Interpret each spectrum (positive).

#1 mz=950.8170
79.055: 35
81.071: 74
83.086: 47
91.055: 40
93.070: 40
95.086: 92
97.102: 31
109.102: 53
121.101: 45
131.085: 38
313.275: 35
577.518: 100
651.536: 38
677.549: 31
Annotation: [M+NH4]+ of TG 58:7, C61H104O6 (rule-based lipid annotation). Only the total of carbons and double bonds is known. RT = 31.4 min.
Assigned peaks: m/z 651.536 C43H71O4+ | m/z 313.275 C19H37O3+ | m/z 131.085 C10H11+ | m/z 121.101 C9H13+ | m/z 109.102 C8H13+ | m/z 97.102 C7H13+ | m/z 95.086 C7H11+ | m/z 93.070 C7H9+ | m/z 91.055 C7H7+ | m/z 83.086 C6H11+ | m/z 81.071 C6H9+ | m/z 79.055 C6H7+

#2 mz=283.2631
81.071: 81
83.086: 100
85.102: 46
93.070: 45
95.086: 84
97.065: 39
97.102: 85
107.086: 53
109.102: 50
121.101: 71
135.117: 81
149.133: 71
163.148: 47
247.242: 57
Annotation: Composition C18H35O2+; not identified further. RT = 31.6 min.
Assigned peaks: m/z 149.133 C11H17+ (C7H18O2 lost) | m/z 135.117 C10H15+ (C8H20O2 lost) | m/z 121.101 C9H13+ (C9H22O2 lost) | m/z 109.102 C8H13+ (C10H22O2 lost) | m/z 107.086 C8H11+ (C10H24O2 lost) | m/z 97.102 C7H13+ (C11H22O2 lost) | m/z 97.065 C6H9O+ (C12H26O lost) | m/z 95.086 C7H11+ (C11H24O2 lost) | m/z 93.070 C7H9+ (C11H26O2 lost) | m/z 85.102 C6H13+ (C12H22O2 lost) | m/z 83.086 C6H11+ | m/z 81.071 C6H9+

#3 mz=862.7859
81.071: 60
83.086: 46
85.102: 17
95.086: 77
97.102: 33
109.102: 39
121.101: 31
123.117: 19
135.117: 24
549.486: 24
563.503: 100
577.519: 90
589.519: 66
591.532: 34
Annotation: Lipid: TG 51:2 (C54H100O6, [M+NH4]+). RT = 32.1 min.
Assigned peaks: m/z 135.117 C10H15+ | m/z 123.117 C9H15+ | m/z 121.101 C9H13+ | m/z 109.102 C8H13+ | m/z 97.102 C7H13+ | m/z 95.086 C7H11+ | m/z 85.102 C6H13+ | m/z 83.086 C6H11+ | m/z 81.071 C6H9+

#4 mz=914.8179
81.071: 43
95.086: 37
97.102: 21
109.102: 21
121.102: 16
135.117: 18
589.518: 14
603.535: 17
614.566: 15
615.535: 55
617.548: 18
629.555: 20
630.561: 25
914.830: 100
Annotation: Level 3: TG 55:4 | C58H104O6 | [M+NH4]+. RT = 31.9 min.
Assigned peaks: m/z 914.830 C58H108NO6+ precursor | m/z 630.561 C41H74O4+• | m/z 629.555 C41H73O4+ | m/z 615.535 C40H71O4+ | m/z 614.566 C41H74O3+• | m/z 135.117 C10H15+ | m/z 121.102 C9H13+ | m/z 109.102 C8H13+ | m/z 97.102 C7H13+ | m/z 95.086 C7H11+ | m/z 81.071 C6H9+

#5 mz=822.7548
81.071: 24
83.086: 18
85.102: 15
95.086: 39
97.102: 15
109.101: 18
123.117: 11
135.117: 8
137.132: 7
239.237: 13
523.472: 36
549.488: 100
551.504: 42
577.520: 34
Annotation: triacylglycerol; TG 48:1; C51H96O6; [M+NH4]+. RT = 31.5 min.
Assigned peaks: m/z 577.520 C37H69O4+ | m/z 137.132 C10H17+ | m/z 135.117 C10H15+ | m/z 123.117 C9H15+ | m/z 109.101 C8H13+ | m/z 97.102 C7H13+ | m/z 95.086 C7H11+ | m/z 85.102 C6H13+ | m/z 83.086 C6H11+ | m/z 81.071 C6H9+

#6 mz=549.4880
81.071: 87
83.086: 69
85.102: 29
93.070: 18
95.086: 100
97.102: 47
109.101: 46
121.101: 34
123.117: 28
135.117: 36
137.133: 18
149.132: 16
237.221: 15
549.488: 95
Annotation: Likely formula C35H66O5 ([M+H-H2O]+, ion C35H65O4+). Class: Glycerolipids. RT = 31.5 min.
Assigned peaks: m/z 549.488 C35H65O4+ precursor | m/z 149.132 C11H17+ | m/z 137.133 C10H17+ | m/z 135.117 C10H15+ | m/z 123.117 C9H15+ | m/z 121.101 C9H13+ | m/z 109.101 C8H13+ | m/z 97.102 C7H13+ | m/z 95.086 C7H11+ | m/z 93.070 C7H9+ | m/z 85.102 C6H13+ | m/z 83.086 C6H11+ | m/z 81.071 C6H9+

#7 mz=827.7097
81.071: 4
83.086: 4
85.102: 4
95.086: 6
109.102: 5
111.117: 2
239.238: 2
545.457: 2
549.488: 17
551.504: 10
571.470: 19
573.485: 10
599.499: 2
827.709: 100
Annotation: Likely formula C51H96O6 ([M+Na]+, ion C51H96NaO6+). Class: Glycerolipids. RT = 31.6 min.
Assigned peaks: m/z 827.709 C51H96NaO6+ precursor | m/z 571.470 C35H64NaO4+ | m/z 545.457 C33H62NaO4+ | m/z 239.238 C16H31O+ | m/z 111.117 C8H15+ | m/z 109.102 C8H13+ | m/z 95.086 C7H11+ | m/z 85.102 C6H13+ | m/z 83.086 C6H11+ | m/z 81.071 C6H9+

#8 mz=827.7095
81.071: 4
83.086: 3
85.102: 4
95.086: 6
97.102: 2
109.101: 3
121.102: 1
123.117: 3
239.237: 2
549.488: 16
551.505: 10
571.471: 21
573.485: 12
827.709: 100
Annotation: Likely formula C51H96O6 ([M+Na]+, ion C51H96NaO6+). RT = 31.9 min.
Assigned peaks: m/z 827.709 C51H96NaO6+ precursor | m/z 571.471 C35H64NaO4+ | m/z 123.117 C9H15+ | m/z 121.102 C9H13+ | m/z 109.101 C8H13+ | m/z 97.102 C7H13+ | m/z 95.086 C7H11+ | m/z 85.102 C6H13+ | m/z 83.086 C6H11+ | m/z 81.071 C6H9+

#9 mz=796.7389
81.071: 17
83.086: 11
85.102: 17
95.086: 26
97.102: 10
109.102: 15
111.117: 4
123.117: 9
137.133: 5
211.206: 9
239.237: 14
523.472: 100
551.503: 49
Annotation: [M+NH4]+ of TG 46:0, C49H94O6 (rule-based lipid annotation). Only the total of carbons and double bonds is known. RT = 32.0 min.
Assigned peaks: m/z 211.206 C14H27O+ | m/z 137.133 C10H17+ | m/z 123.117 C9H15+ | m/z 111.117 C8H15+ | m/z 109.102 C8H13+ | m/z 97.102 C7H13+ | m/z 95.086 C7H11+ | m/z 85.102 C6H13+ | m/z 83.086 C6H11+ | m/z 81.071 C6H9+

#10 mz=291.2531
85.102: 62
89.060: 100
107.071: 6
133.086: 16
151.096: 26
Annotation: Likely formula C16H34O4 ([M+H]+, ion C16H35O4+). RT = 32.2 min.
Assigned peaks: m/z 151.096 C6H15O4+ (C10H20 lost) | m/z 107.071 C4H11O3+ (C12H24O lost) | m/z 85.102 C6H13+
Possible structures for C16H34O4 [M+H]+ (probability): 2-[2-(2-decoxyethoxy)ethoxy]ethanol, CCCCCCCCCCOCCOCCOCCO 0.30 | 2-[2-[2-(8-methylnonoxy)ethoxy]ethoxy]ethanol, CC(C)CCCCCCCOCCOCCOCCO 0.16 | 2-[2-[2-(7-methylnonoxy)ethoxy]ethoxy]ethanol, CCC(C)CCCCCCOCCOCCOCCO 0.06 | 2-[2-[2-(3-methylnonoxy)ethoxy]ethoxy]ethanol, CCCCCCC(C)CCOCCOCCOCCO 0.06 | other 0.42

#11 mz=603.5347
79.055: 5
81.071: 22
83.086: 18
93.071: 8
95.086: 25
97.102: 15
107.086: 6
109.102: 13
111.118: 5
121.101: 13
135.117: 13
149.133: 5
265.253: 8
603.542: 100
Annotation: Formula only (level 4): ion C39H71O4+; adduct uncertain. RT = 31.4 min.
Assigned peaks: m/z 603.542 C39H71O4+ precursor | m/z 265.253 C18H33O+ | m/z 149.133 C11H17+ | m/z 135.117 C10H15+ | m/z 121.101 C9H13+ | m/z 111.118 C8H15+ | m/z 109.102 C8H13+ | m/z 107.086 C8H11+ | m/z 97.102 C7H13+ | m/z 95.086 C7H11+ | m/z 93.071 C7H9+ | m/z 83.086 C6H11+ | m/z 81.071 C6H9+ | m/z 79.055 C6H7+

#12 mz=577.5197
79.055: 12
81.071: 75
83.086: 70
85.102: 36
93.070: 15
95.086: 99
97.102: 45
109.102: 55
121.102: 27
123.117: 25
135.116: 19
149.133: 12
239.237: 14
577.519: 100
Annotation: Composition C37H69O4+; not identified further. RT = 31.6 min.
Assigned peaks: m/z 577.519 C37H69O4+ precursor | m/z 149.133 C11H17+ | m/z 123.117 C9H15+ | m/z 121.102 C9H13+ | m/z 109.102 C8H13+ | m/z 97.102 C7H13+ | m/z 95.086 C7H11+ | m/z 93.070 C7H9+ | m/z 85.102 C6H13+ | m/z 83.086 C6H11+ | m/z 81.071 C6H9+ | m/z 79.055 C6H7+

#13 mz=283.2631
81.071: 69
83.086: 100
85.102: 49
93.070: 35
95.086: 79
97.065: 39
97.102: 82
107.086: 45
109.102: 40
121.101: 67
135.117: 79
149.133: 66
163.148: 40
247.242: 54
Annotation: Composition C18H35O2+; not identified further. RT = 31.9 min.
Assigned peaks: m/z 149.133 C11H17+ (C7H18O2 lost) | m/z 135.117 C10H15+ (C8H20O2 lost) | m/z 121.101 C9H13+ (C9H22O2 lost) | m/z 109.102 C8H13+ (C10H22O2 lost) | m/z 107.086 C8H11+ (C10H24O2 lost) | m/z 97.102 C7H13+ (C11H22O2 lost) | m/z 97.065 C6H9O+ (C12H26O lost) | m/z 95.086 C7H11+ (C11H24O2 lost) | m/z 93.070 C7H9+ (C11H26O2 lost) | m/z 85.102 C6H13+ (C12H22O2 lost) | m/z 83.086 C6H11+ | m/z 81.071 C6H9+

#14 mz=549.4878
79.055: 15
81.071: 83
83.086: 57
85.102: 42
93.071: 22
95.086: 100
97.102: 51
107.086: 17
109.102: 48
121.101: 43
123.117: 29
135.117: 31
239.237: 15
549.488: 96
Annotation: Likely formula C35H66O5 ([M+H-H2O]+, ion C35H65O4+). Class: Glycerolipids. RT = 31.8 min.
Assigned peaks: m/z 549.488 C35H65O4+ precursor | m/z 239.237 C16H31O+ | m/z 135.117 C10H15+ | m/z 123.117 C9H15+ | m/z 121.101 C9H13+ | m/z 109.102 C8H13+ | m/z 107.086 C8H11+ | m/z 97.102 C7H13+ | m/z 95.086 C7H11+ | m/z 93.071 C7H9+ | m/z 85.102 C6H13+ | m/z 83.086 C6H11+ | m/z 81.071 C6H9+ | m/z 79.055 C6H7+

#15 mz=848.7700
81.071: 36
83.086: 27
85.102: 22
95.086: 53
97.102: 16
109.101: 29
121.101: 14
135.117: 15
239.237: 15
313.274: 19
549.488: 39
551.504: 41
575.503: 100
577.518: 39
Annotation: Lipid: TG 50:2 (C53H98O6, [M+NH4]+). Only the total of carbons and double bonds is known. RT = 31.8 min.
Assigned peaks: m/z 551.504 C35H67O4+ | m/z 135.117 C10H15+ | m/z 121.101 C9H13+ | m/z 109.101 C8H13+ | m/z 97.102 C7H13+ | m/z 95.086 C7H11+ | m/z 85.102 C6H13+ | m/z 83.086 C6H11+ | m/z 81.071 C6H9+

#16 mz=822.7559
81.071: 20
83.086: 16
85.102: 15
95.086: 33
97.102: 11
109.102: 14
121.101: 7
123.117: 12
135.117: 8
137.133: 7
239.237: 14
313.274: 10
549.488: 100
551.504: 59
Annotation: triacylglycerol; TG 48:1; C51H96O6; [M+NH4]+. Sum composition; the individual chains are not resolved. RT = 31.8 min.
Assigned peaks: m/z 239.237 C16H31O+ | m/z 137.133 C10H17+ | m/z 135.117 C10H15+ | m/z 123.117 C9H15+ | m/z 121.101 C9H13+ | m/z 109.102 C8H13+ | m/z 97.102 C7H13+ | m/z 95.086 C7H11+ | m/z 85.102 C6H13+ | m/z 83.086 C6H11+ | m/z 81.071 C6H9+

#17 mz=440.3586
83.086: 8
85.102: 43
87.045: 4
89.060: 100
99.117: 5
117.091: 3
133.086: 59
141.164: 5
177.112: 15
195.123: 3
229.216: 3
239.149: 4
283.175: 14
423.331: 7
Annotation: Likely formula C22H46O7 ([M+NH4]+, ion C22H50NO7+). RT = 32.1 min.
Assigned peaks: m/z 177.112 C8H17O4+ | m/z 141.164 C10H21+ | m/z 133.086 C6H13O3+ | m/z 99.117 C7H15+ | m/z 89.060 C4H9O2+ | m/z 85.102 C6H13+ | m/z 83.086 C6H11+
Possible structures for C22H46O7 [M+NH4]+ (probability): CCCCCCCCCCOCCOCCOCCOCCOCCOCCO 0.45 | CC(C)CCCCCCCOCCOCCOCCOCCOCCOCCO 0.06 | other 0.49

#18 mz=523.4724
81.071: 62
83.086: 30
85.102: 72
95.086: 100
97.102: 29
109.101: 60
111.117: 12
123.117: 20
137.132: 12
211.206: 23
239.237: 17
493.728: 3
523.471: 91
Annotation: Best ion formula, uncertain: C33H63O4+. RT = 32.0 min.
Assigned peaks: m/z 523.471 C33H63O4+ precursor | m/z 211.206 C14H27O+ | m/z 137.132 C10H17+ | m/z 123.117 C9H15+ | m/z 111.117 C8H15+ | m/z 109.101 C8H13+ | m/z 97.102 C7H13+ | m/z 95.086 C7H11+ | m/z 85.102 C6H13+ | m/z 83.086 C6H11+ | m/z 81.071 C6H9+

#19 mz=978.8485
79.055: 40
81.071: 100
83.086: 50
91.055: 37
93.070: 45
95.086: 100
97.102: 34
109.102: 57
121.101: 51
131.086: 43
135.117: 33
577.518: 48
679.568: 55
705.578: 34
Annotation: Lipid: TG 60:7 (C63H108O6, [M+NH4]+). Sum composition; the individual chains are not resolved. RT = 32.1 min.
Assigned peaks: m/z 679.568 C45H75O4+ | m/z 135.117 C10H15+ | m/z 131.086 C10H11+ | m/z 121.101 C9H13+ | m/z 109.102 C8H13+ | m/z 97.102 C7H13+ | m/z 95.086 C7H11+ | m/z 93.070 C7H9+ | m/z 91.055 C7H7+ | m/z 83.086 C6H11+ | m/z 81.071 C6H9+ | m/z 79.055 C6H7+

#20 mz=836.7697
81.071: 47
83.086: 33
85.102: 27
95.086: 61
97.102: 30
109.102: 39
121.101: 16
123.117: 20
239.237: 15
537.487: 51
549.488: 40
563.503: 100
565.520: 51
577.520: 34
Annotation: Level 3: TG 49:1 | C52H98O6 | [M+NH4]+. RT = 31.9 min.
Assigned peaks: m/z 577.520 C37H69O4+ | m/z 565.520 C36H69O4+ | m/z 239.237 C16H31O+ | m/z 123.117 C9H15+ | m/z 121.101 C9H13+ | m/z 109.102 C8H13+ | m/z 97.102 C7H13+ | m/z 95.086 C7H11+ | m/z 85.102 C6H13+ | m/z 83.086 C6H11+ | m/z 81.071 C6H9+

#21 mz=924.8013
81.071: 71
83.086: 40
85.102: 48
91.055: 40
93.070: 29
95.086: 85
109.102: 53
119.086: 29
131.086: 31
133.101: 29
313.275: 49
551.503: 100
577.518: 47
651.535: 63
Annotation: [M+NH4]+ of TG 56:6, C59H102O6 (rule-based lipid annotation). Only the total of carbons and double bonds is known. RT = 31.6 min.
Assigned peaks: m/z 313.275 C19H37O3+ | m/z 133.101 C10H13+ | m/z 131.086 C10H11+ | m/z 119.086 C9H11+ | m/z 109.102 C8H13+ | m/z 95.086 C7H11+ | m/z 93.070 C7H9+ | m/z 91.055 C7H7+ | m/z 85.102 C6H13+ | m/z 83.086 C6H11+ | m/z 81.071 C6H9+

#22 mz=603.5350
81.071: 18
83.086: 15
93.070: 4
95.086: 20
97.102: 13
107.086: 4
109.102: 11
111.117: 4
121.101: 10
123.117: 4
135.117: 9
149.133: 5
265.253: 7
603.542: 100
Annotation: Level 4: C39H71O4+. RT = 32.2 min.
Assigned peaks: m/z 603.542 C39H71O4+ precursor | m/z 149.133 C11H17+ | m/z 135.117 C10H15+ | m/z 123.117 C9H15+ | m/z 121.101 C9H13+ | m/z 111.117 C8H15+ | m/z 109.102 C8H13+ | m/z 107.086 C8H11+ | m/z 97.102 C7H13+ | m/z 95.086 C7H11+ | m/z 93.070 C7H9+ | m/z 83.086 C6H11+ | m/z 81.071 C6H9+

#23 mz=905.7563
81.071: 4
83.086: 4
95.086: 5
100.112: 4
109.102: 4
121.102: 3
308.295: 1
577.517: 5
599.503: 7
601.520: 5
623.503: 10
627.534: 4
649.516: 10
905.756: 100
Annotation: Likely formula C57H102O6 ([M+Na]+, ion C57H102NaO6+). Class: Glycerolipids. RT = 32.0 min.
Assigned peaks: m/z 905.756 C57H102NaO6+ precursor | m/z 627.534 C39H72NaO4+ | m/z 623.503 C39H68NaO4+ | m/z 599.503 C37H68NaO4+ | m/z 577.517 C35H70NaO4+ | m/z 121.102 C9H13+ | m/z 109.102 C8H13+ | m/z 95.086 C7H11+ | m/z 83.086 C6H11+ | m/z 81.071 C6H9+

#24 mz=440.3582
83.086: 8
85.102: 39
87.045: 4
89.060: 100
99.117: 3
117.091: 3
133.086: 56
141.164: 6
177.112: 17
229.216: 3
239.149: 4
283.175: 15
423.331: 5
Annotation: Likely formula C22H46O7 ([M+NH4]+, ion C22H50NO7+). RT = 31.8 min.
Assigned peaks: m/z 177.112 C8H17O4+ | m/z 141.164 C10H21+ | m/z 133.086 C6H13O3+ | m/z 89.060 C4H9O2+ | m/z 85.102 C6H13+ | m/z 83.086 C6H11+
Possible structures for C22H46O7 [M+NH4]+ (probability): CCCCCCCCCCOCCOCCOCCOCCOCCOCCO 0.45 | CC(C)CCCCCCCOCCOCCOCCOCCOCCOCCO 0.06 | other 0.49

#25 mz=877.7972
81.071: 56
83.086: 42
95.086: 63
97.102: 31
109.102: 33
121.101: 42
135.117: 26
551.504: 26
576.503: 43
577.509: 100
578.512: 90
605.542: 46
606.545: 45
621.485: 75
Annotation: Composition C54H105N2O6+; not identified further. Another ion of the same compound would help confirm this. RT = 31.4 min.
Assigned peaks: m/z 605.542 C38H71NO4+• | m/z 577.509 C36H67NO4+• | m/z 576.503 C36H66NO4+ | m/z 551.504 C35H67O4+ | m/z 135.117 C10H15+ | m/z 121.101 C9H13+ | m/z 109.102 C8H13+ | m/z 97.102 C7H13+ | m/z 95.086 C7H11+ | m/z 83.086 C6H11+ | m/z 81.071 C6H9+

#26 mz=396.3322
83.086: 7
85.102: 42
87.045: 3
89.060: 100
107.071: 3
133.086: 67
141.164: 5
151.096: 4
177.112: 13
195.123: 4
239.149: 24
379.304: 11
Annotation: Likely formula C20H42O6 ([M+NH4]+, ion C20H46NO6+). RT = 32.1 min.
Assigned peaks: m/z 239.149 C10H23O6+ (C10H23N lost) | m/z 195.123 C8H19O5+ | m/z 177.112 C8H17O4+ | m/z 151.096 C6H15O4+ | m/z 141.164 C10H21+ | m/z 133.086 C6H13O3+ | m/z 89.060 C4H9O2+ | m/z 85.102 C6H13+ | m/z 83.086 C6H11+
Possible structures for C20H42O6 [M+NH4]+ (probability): 2-[2-[2-[2-(2-decoxyethoxy)ethoxy]ethoxy]ethoxy]ethanol, CCCCCCCCCCOCCOCCOCCOCCOCCO 0.52 | CCCCC(C)CCCCOCCOCCOCCOCCOCCO 0.06 | CCCCCCC(C)CCOCCOCCOCCOCCOCCO 0.05 | CC(C)CCCCCCCOCCOCCOCCOCCOCCO 0.04 | CCCCCC(C)CCCOCCOCCOCCOCCOCCO 0.04 | other 0.29

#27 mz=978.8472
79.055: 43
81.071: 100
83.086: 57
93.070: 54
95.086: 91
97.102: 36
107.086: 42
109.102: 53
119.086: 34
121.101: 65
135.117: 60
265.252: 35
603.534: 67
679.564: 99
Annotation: Likely formula C63H108O6 ([M+NH4]+, ion C63H112NO6+). RT = 31.8 min.
Assigned peaks: m/z 135.117 C10H15+ | m/z 121.101 C9H13+ | m/z 119.086 C9H11+ | m/z 109.102 C8H13+ | m/z 107.086 C8H11+ | m/z 97.102 C7H13+ | m/z 95.086 C7H11+ | m/z 93.070 C7H9+ | m/z 83.086 C6H11+ | m/z 81.071 C6H9+ | m/z 79.055 C6H7+

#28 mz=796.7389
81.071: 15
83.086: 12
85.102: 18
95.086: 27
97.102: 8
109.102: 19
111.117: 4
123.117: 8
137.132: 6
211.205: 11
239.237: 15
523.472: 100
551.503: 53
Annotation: Lipid: TG 46:0 (C49H94O6, [M+NH4]+). Only the total of carbons and double bonds is known. RT = 31.7 min.
Assigned peaks: m/z 239.237 C16H31O+ | m/z 137.132 C10H17+ | m/z 123.117 C9H15+ | m/z 109.102 C8H13+ | m/z 97.102 C7H13+ | m/z 95.086 C7H11+ | m/z 85.102 C6H13+ | m/z 83.086 C6H11+ | m/z 81.071 C6H9+

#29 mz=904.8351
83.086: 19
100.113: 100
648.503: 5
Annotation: Composition C57H110NO6+; not identified further. RT = 31.5 min.
Assigned peaks: m/z 83.086 C6H11+

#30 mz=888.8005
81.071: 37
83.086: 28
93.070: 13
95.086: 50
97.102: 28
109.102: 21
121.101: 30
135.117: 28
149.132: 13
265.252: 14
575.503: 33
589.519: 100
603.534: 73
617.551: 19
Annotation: Level 3: TG 53:3 | C56H102O6 | [M+NH4]+. Sum composition; the individual chains are not resolved. RT = 31.9 min.
Assigned peaks: m/z 149.132 C11H17+ | m/z 135.117 C10H15+ | m/z 121.101 C9H13+ | m/z 109.102 C8H13+ | m/z 97.102 C7H13+ | m/z 95.086 C7H11+ | m/z 93.070 C7H9+ | m/z 83.086 C6H11+ | m/z 81.071 C6H9+

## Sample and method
Source: Homo sapiens
Mass spectrometer: Exactive (Thermo Scientific)
Treatment: palmitate
Strain: HepG2
Material: hepatoma cells
Extract: chloroform/methanol
Study: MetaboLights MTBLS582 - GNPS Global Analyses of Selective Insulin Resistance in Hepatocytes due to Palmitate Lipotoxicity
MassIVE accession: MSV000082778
